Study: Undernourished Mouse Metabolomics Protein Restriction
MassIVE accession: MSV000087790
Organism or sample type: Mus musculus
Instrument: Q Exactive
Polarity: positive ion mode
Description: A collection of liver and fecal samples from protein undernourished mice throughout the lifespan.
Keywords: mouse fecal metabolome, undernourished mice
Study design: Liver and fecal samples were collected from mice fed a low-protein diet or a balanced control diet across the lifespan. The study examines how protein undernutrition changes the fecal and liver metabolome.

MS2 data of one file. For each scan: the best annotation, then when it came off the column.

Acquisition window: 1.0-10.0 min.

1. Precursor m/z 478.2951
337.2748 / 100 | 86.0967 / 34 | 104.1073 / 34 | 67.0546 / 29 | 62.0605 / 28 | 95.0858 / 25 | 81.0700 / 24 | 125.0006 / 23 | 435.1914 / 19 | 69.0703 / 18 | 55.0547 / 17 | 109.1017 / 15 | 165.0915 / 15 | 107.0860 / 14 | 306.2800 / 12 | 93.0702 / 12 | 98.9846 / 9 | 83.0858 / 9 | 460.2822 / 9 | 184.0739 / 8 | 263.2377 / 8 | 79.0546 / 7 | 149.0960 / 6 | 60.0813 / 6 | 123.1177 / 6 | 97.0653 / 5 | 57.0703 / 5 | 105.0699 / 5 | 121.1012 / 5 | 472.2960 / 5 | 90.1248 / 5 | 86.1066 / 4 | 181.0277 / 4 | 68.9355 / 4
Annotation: The ion is C23H45NO7P+. Likely class: Glycerophospholipids. Eluted at 443 s.
Peak assignments: 460.2822 = C23H43NO6P+ | 337.2748 = C21H37O3+ | 306.2800 = C20H36NO+ | 263.2377 = C18H31O+ | 184.0739 = C5H15NO4P+ | 181.0277 = C5H10O5P+ | 165.0915 = C10H13O2+ | 149.0960 = C10H13O+ | 125.0006 = C2H6O4P+ | 123.1177 = C9H15+ | 121.1012 = C9H13+ | 109.1017 = C8H13+ | 107.0860 = C8H11+ | 105.0699 = C8H9+ | 104.1073 = C5H14NO+ | 98.9846 = H4O4P+ | 97.0653 = C6H9O+ | 95.0858 = C7H11+ | 93.0702 = C7H9+ | 86.0967 = C5H12N+ | 83.0858 = C6H11+ | 81.0700 = C6H9+ | 79.0546 = C6H7+ | 69.0703 = C5H9+ | 67.0546 = C5H7+ | 62.0605 = C2H8NO+ | 60.0813 = C3H10N+ | 57.0703 = C4H9+ | 55.0547 = C4H7+

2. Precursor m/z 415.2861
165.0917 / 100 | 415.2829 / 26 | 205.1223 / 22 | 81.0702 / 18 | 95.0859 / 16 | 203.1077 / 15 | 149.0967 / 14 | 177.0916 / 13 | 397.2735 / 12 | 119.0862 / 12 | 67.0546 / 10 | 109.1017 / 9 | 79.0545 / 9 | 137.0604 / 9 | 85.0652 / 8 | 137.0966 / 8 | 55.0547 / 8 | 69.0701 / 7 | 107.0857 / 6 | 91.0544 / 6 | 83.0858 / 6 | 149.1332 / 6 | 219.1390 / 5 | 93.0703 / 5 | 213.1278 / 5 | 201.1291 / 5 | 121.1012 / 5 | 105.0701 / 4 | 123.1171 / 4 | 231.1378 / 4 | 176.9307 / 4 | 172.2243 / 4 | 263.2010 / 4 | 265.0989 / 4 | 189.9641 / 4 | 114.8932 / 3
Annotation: The ion is C26H39O4+. Eluted at 461 s.
Peak assignments: 415.2829 = C26H39O4+ precursor | 397.2735 = C26H37O3+ | 231.1378 = C15H19O2+ | 219.1390 = C14H19O2+ | 213.1278 = C15H17O+ | 205.1223 = C13H17O2+ | 203.1077 = C13H15O2+ | 201.1291 = C14H17O+ | 177.0916 = C11H13O2+ | 165.0917 = C10H13O2+ | 149.1332 = C11H17+ | 149.0967 = C10H13O+ | 137.0966 = C9H13O+ | 137.0604 = C8H9O2+ | 123.1171 = C9H15+ | 121.1012 = C9H13+ | 119.0862 = C9H11+ | 109.1017 = C8H13+ | 107.0857 = C8H11+ | 105.0701 = C8H9+ | 95.0859 = C7H11+ | 93.0703 = C7H9+ | 91.0544 = C7H7+ | 85.0652 = C5H9O+ | 83.0858 = C6H11+ | 81.0702 = C6H9+ | 79.0545 = C6H7+ | 69.0701 = C5H9+ | 67.0546 = C5H7+ | 55.0547 = C4H7+

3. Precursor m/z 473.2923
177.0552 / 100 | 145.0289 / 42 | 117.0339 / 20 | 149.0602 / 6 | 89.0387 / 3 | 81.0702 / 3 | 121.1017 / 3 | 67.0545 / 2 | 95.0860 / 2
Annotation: The ion is C28H41O6+. Eluted at 487 s.
Peak assignments: 177.0552 = C10H9O3+ | 149.0602 = C9H9O2+ | 145.0289 = C9H5O2+ | 117.0339 = C8H5O+

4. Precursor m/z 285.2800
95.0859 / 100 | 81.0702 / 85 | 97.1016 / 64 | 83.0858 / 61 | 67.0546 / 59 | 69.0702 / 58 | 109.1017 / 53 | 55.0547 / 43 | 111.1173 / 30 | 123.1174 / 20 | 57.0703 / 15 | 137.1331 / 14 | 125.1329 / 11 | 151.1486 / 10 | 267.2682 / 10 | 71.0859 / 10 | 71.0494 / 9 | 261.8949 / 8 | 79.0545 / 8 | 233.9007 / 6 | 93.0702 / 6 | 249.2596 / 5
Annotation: The ion is C18H37O2+. Likely class: Fatty Acyls. Eluted at 405 s.
Peak assignments: 267.2682 = C18H35O+ | 249.2596 = C18H33+ | 151.1486 = C11H19+ | 137.1331 = C10H17+ | 125.1329 = C9H17+ | 123.1174 = C9H15+ | 111.1173 = C8H15+ | 109.1017 = C8H13+ | 97.1016 = C7H13+ | 95.0859 = C7H11+ | 93.0702 = C7H9+ | 83.0858 = C6H11+ | 81.0702 = C6H9+ | 79.0545 = C6H7+ | 71.0859 = C5H11+ | 71.0494 = C4H7O+ | 69.0702 = C5H9+ | 67.0546 = C5H7+ | 57.0703 = C4H9+ | 55.0547 = C4H7+

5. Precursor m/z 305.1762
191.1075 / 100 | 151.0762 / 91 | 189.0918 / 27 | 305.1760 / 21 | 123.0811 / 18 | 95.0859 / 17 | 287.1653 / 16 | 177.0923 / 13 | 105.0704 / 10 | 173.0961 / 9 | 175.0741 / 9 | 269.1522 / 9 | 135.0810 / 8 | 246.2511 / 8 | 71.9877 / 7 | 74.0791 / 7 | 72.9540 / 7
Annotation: Best ion formula, uncertain: C18H25O4+. Eluted at 384 s.
Peak assignments: 305.1760 = C18H25O4+ precursor | 287.1653 = C18H23O3+ | 191.1075 = C12H15O2+ | 189.0918 = C12H13O2+ | 177.0923 = C11H13O2+ | 173.0961 = C12H13O+ | 151.0762 = C9H11O2+ | 135.0810 = C9H11O+ | 123.0811 = C8H11O+ | 105.0704 = C8H9+ | 95.0859 = C7H11+

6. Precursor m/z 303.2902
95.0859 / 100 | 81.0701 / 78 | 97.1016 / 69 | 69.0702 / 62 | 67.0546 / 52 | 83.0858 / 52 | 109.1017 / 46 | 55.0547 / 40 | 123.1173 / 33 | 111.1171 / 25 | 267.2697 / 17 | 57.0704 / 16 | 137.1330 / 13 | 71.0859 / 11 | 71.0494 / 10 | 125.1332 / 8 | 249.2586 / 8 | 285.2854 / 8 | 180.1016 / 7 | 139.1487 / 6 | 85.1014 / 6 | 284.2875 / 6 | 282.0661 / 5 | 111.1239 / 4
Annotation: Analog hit: 9,10-Dihydroxystearic acid | CCCCCCCCC(O)C(O)CCCCCCCC(=O)O | [M+H-H2O]+ | delta +4.0313 | +H4. That gives C18H39O3+. Most simply four more hydrogens, position undetermined. Treat the relationship as a lead only. Eluted at 405 s.
Peak assignments: 267.2697 = C18H35O+ | 249.2586 = C18H33+ | 137.1330 = C10H17+ | 123.1173 = C9H15+ | 111.1171 = C8H15+ | 109.1017 = C8H13+ | 97.1016 = C7H13+ | 95.0859 = C7H11+ | 85.1014 = C6H13+ | 83.0858 = C6H11+ | 81.0701 = C6H9+ | 71.0859 = C5H11+ | 69.0702 = C5H9+ | 67.0546 = C5H7+ | 57.0704 = C4H9+ | 55.0547 = C4H7+

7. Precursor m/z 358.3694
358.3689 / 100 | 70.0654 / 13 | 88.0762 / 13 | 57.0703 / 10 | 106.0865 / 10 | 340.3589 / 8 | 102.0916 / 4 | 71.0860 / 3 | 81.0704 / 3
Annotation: The ion is C22H48NO2+. Eluted at 443 s.
Peak assignments: 358.3689 = C22H48NO2+ precursor | 340.3589 = C22H46NO+ | 81.0704 = C6H9+ | 71.0860 = C5H11+ | 57.0703 = C4H9+
